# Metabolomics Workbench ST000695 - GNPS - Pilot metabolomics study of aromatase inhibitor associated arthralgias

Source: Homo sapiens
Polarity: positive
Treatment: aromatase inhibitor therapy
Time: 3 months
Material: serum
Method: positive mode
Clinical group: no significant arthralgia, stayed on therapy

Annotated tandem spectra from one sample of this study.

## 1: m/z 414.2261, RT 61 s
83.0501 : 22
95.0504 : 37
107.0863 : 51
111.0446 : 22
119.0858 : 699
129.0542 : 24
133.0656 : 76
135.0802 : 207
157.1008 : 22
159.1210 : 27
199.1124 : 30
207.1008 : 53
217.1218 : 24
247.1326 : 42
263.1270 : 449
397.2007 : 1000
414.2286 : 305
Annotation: The ion is C24H32NO5+.
Assigned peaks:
107.0863: C8H11+
119.0858: C9H11+
133.0656: C9H9O+
135.0802: C9H11O+
207.1008: C12H15O3+
247.1326: C15H19O3+
263.1270: C15H19O4+
397.2007: C24H29O5+
414.2286: precursor

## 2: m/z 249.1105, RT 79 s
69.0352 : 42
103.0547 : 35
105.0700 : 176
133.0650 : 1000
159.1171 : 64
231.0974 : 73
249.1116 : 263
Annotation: The ion is C14H17O4+.
Assigned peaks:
105.0700: C8H9+
133.0650: C9H9O+
159.1171: C12H15+
249.1116: precursor

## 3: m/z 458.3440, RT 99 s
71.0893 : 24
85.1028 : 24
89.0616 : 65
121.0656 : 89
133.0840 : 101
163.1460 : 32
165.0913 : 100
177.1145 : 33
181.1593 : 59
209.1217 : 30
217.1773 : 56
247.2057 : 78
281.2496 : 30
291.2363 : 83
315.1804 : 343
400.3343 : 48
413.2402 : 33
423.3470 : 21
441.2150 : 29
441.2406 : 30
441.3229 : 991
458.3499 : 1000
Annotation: Likely formula C25H44O6 ([M+NH4]+, ion C25H48NO6+). Likely class: Benzene and substituted derivatives.
Candidates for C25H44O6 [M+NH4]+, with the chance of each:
50% CCCCCCC(C)(C)c1ccc(OCCOCCOCCOCCOCCO)cc1
6% CCCCCCCCCc1ccc(OCCOCCOCCOCCOCCO)cc1
4% CCC(C)CCC(CC)c1ccc(OCCOCCOCCOCCOCCO)cc1
4% CCCCCC(C)(CC)c1ccc(OCCOCCOCCOCCOCCO)cc1
36% none of these
Assigned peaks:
121.0656: C8H9O+
165.0913: C10H13O2+
181.1593: C12H21O+
247.2057: C17H27O+
315.1804: C16H27O6+
441.3229: C25H45O6+
458.3499: precursor

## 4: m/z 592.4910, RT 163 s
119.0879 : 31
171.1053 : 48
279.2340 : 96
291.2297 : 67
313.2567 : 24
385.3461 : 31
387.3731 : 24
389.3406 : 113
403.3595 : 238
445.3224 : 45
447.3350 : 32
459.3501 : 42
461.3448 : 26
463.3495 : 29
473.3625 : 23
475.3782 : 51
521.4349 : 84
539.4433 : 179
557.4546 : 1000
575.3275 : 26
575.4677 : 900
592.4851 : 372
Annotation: Likely formula C36H62O5 ([M+NH4]+, ion C36H66NO5+).
Assigned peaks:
279.2340: C18H31O2+
389.3406: C26H45O2+
403.3595: C27H47O2+
475.3782: C30H51O4+
521.4349: C36H57O2+
539.4433: C36H59O3+
557.4546: C36H61O4+
575.4677: C36H63O5+

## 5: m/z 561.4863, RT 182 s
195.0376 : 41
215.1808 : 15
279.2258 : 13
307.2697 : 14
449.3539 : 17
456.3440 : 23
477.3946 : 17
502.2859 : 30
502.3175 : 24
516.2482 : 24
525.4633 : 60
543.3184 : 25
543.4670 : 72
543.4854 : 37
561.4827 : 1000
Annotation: No confident match or formula.

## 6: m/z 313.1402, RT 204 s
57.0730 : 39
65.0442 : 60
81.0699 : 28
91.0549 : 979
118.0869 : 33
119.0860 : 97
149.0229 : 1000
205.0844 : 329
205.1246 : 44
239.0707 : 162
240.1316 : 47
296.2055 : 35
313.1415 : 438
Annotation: [M+H]+ of C19H20O4: Benzyl butyl phthalate, CCCCOC(=O)c1ccccc1C(=O)OCc1ccccc1, or an isomer much like it.
Candidates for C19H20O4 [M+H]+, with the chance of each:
45% Benzyl butyl phthalate, CCCCOC(=O)c1ccccc1C(=O)OCc1ccccc1
55% none of these
Assigned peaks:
91.0549: C7H7+
119.0860: C9H11+
149.0229: C8H5O3+
239.0707: C15H11O3+
313.1415: precursor

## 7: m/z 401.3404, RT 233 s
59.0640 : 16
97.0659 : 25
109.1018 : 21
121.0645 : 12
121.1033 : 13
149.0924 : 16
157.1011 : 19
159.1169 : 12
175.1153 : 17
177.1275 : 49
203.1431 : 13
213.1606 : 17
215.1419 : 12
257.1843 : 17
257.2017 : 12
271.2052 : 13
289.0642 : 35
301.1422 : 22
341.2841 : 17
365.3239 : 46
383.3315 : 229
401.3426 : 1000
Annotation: The ion is C27H45O2+. Likely class: Steroids and steroid derivatives.
Assigned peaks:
97.0659: C6H9O+
109.1018: C8H13+
121.0645: C8H9O+
157.1011: C12H13+
159.1169: C12H15+
177.1275: C12H17O+
203.1431: C14H19O+
215.1419: C15H19O+
271.2052: C19H27O+
341.2841: C24H37O+
365.3239: C27H41+
383.3315: C27H43O+
401.3426: precursor

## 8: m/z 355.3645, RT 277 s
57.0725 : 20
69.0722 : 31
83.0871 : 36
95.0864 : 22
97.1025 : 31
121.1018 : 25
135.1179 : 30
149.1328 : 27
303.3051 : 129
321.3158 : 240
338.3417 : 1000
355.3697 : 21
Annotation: The ion is C22H47N2O+.
Assigned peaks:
338.3417: C22H44NO+
355.3697: precursor

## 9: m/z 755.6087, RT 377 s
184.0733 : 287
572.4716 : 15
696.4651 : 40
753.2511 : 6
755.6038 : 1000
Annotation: SM 38:3;O2, C43H83N2O6P, [M+H]+; sphingomyelin by its class-specific fragments.
Assigned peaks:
184.0733: C5H15NO4P+
755.6038: precursor

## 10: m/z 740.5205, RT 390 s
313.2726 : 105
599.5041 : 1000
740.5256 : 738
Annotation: The ion is C41H75NO8P+. Likely class: Glycerophospholipids.
Assigned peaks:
313.2726: C19H37O3+
599.5041: C39H67O4+
740.5256: precursor

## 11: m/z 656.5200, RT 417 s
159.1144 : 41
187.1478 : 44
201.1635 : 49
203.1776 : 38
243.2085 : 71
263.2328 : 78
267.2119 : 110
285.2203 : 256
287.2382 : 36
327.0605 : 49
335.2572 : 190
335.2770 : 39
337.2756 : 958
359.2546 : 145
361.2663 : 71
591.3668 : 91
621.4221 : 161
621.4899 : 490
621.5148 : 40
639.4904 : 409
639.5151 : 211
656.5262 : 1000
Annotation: The ion is C41H70NO5+. Likely class: Glycerolipids.
Assigned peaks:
187.1478: C14H19+
201.1635: C15H21+
267.2119: C20H27+
285.2203: C20H29O+
335.2572: C21H35O3+
337.2756: C21H37O3+
621.4899: C41H65O4+
656.5262: precursor

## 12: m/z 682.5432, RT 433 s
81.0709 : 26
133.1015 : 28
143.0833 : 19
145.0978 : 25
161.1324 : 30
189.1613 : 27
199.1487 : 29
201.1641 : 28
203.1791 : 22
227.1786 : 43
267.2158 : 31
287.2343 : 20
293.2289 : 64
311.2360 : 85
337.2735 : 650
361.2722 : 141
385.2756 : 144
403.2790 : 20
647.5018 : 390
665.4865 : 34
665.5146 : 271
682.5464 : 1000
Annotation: DG 40:8, C43H68O5, [M+NH4]+; diacylglycerol by its class-specific fragments. Sum composition; the individual chains are not resolved.
Assigned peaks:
81.0709: C6H9+
133.1015: C10H13+
161.1324: C12H17+
199.1487: C15H19+
201.1641: C15H21+
227.1786: C17H23+
293.2289: C22H29+
311.2360: C22H31O+
337.2735: C21H37O3+
361.2722: C23H37O3+
385.2756: C25H37O3+
647.5018: C43H67O4+
665.5146: C43H69O5+
682.5464: precursor

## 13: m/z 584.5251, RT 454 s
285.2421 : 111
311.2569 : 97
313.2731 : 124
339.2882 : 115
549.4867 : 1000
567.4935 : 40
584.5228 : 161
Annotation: Likely formula C35H66O5 ([M+NH4]+, ion C35H70NO5+). Likely class: Glycerolipids.
Assigned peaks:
285.2421: C17H33O3+
311.2569: C19H35O3+
313.2731: C19H37O3+
339.2882: C21H39O3+
549.4867: C35H65O4+
584.5228: precursor

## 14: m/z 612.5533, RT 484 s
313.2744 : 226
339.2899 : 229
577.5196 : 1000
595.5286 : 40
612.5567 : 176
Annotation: Likely formula C37H70O5 ([M+NH4]+, ion C37H74NO5+).
Assigned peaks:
313.2744: C19H37O3+
339.2899: C21H39O3+
577.5196: C37H69O4+
595.5286: C37H71O5+
612.5567: precursor

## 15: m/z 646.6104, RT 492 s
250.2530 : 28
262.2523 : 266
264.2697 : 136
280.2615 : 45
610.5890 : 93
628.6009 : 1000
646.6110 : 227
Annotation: The ion is C42H80NO3+. Likely class: Sphingolipids.
Assigned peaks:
262.2523: C18H32N+
264.2697: C18H34N+
610.5890: C42H76NO+
628.6009: C42H78NO2+
646.6110: precursor

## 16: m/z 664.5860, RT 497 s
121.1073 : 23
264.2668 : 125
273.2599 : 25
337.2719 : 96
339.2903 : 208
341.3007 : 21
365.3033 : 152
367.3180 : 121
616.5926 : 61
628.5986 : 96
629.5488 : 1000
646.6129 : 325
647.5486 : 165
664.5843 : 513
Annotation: Lipid: DG 38:3 (C41H74O5, [M+NH4]+).
Assigned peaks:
337.2719: C21H37O3+
339.2903: C21H39O3+
365.3033: C23H41O3+
629.5488: C41H73O4+
664.5843: precursor

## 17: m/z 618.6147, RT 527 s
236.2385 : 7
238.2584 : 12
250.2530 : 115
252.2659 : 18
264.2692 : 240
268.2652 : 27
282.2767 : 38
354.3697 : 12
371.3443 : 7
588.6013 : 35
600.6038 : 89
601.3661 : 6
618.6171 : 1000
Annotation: [M+H-H2O]+ of Cer 41:1;O2, C41H81NO3 (rule-based lipid annotation).
Assigned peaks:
250.2530: C17H32N+
264.2692: C18H34N+
268.2652: C17H34NO+
618.6171: precursor

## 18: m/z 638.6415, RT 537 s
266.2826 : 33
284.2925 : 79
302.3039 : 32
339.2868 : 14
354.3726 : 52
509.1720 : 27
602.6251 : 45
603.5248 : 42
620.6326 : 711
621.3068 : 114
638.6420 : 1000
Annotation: Likely formula C41H83NO3 ([M+H]+, ion C41H84NO3+). Likely class: Sphingolipids.
Assigned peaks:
302.3039: C18H40NO2+
354.3726: C23H48NO+
602.6251: C41H80NO+
620.6326: C41H82NO2+
638.6420: precursor

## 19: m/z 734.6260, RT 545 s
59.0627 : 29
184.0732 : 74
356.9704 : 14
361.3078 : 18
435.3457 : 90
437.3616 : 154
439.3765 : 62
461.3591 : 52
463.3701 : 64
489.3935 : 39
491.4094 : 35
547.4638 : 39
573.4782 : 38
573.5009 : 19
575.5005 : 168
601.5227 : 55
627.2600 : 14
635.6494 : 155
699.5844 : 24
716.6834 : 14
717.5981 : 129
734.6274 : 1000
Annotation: Formula only (level 4): ion C45H84NO6+; adduct uncertain.
Assigned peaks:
435.3457: C27H47O4+
437.3616: C27H49O4+
439.3765: C27H51O4+
489.3935: C31H53O4+
491.4094: C31H55O4+
575.5005: C37H67O4+
601.5227: C39H69O4+
734.6274: precursor

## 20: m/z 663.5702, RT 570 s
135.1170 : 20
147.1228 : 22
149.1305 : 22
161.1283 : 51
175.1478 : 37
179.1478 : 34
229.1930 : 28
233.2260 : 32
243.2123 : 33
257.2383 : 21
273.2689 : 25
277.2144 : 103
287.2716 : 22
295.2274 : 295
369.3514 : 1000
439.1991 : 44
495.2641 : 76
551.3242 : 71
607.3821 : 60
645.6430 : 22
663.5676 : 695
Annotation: The ion is C45H75O3+. Another ion of the same compound would help confirm this.
Assigned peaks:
295.2274: C18H31O3+
369.3514: C27H45+
663.5676: precursor
